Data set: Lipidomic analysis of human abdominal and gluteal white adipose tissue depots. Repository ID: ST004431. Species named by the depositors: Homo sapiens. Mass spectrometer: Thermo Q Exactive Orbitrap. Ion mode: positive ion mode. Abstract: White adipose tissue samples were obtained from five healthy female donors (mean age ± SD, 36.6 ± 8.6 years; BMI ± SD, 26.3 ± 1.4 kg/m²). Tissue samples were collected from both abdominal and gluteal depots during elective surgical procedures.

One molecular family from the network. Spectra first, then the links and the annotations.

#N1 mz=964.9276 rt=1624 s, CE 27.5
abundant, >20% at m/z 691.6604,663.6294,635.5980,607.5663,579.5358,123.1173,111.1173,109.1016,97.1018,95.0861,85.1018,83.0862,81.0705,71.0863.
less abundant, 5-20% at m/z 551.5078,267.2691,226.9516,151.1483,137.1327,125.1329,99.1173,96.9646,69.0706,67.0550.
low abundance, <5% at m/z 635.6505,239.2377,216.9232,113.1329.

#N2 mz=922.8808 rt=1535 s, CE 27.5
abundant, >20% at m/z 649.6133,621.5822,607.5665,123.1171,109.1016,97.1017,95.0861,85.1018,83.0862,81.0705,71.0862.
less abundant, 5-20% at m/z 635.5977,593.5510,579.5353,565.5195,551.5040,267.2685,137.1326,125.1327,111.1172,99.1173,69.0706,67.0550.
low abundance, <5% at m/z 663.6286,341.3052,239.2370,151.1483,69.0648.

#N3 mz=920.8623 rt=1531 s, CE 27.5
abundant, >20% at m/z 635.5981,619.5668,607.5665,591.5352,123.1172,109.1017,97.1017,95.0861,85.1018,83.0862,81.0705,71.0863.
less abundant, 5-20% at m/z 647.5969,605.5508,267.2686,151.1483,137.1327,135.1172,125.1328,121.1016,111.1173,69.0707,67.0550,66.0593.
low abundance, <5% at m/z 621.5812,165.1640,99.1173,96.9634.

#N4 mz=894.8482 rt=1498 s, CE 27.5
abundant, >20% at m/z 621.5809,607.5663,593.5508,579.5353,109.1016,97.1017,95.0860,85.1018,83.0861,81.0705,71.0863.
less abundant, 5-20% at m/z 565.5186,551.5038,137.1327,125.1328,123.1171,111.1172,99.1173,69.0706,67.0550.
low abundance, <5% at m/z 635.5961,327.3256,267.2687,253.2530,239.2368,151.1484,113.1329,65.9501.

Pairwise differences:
N2 - N4: 28.0326 (+C2H4)
N1 - N2: 42.0469 (+C3H6)
N2 - N3: 2.0185 (+H2)

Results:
N2: [M+NH4]+ of TG 55:0, C58H112O6 (rule-based lipid annotation). Sum composition; the individual chains are not resolved.
N4: Level 3: TG 53:0 | C56H108O6 | [M+NH4]+.
N1: [M+NH4]+ of TG 58:0, C61H118O6 (rule-based lipid annotation). Sum composition; the individual chains are not resolved.
N3: Level 3: TG 55:1 | C58H110O6 | [M+NH4]+.
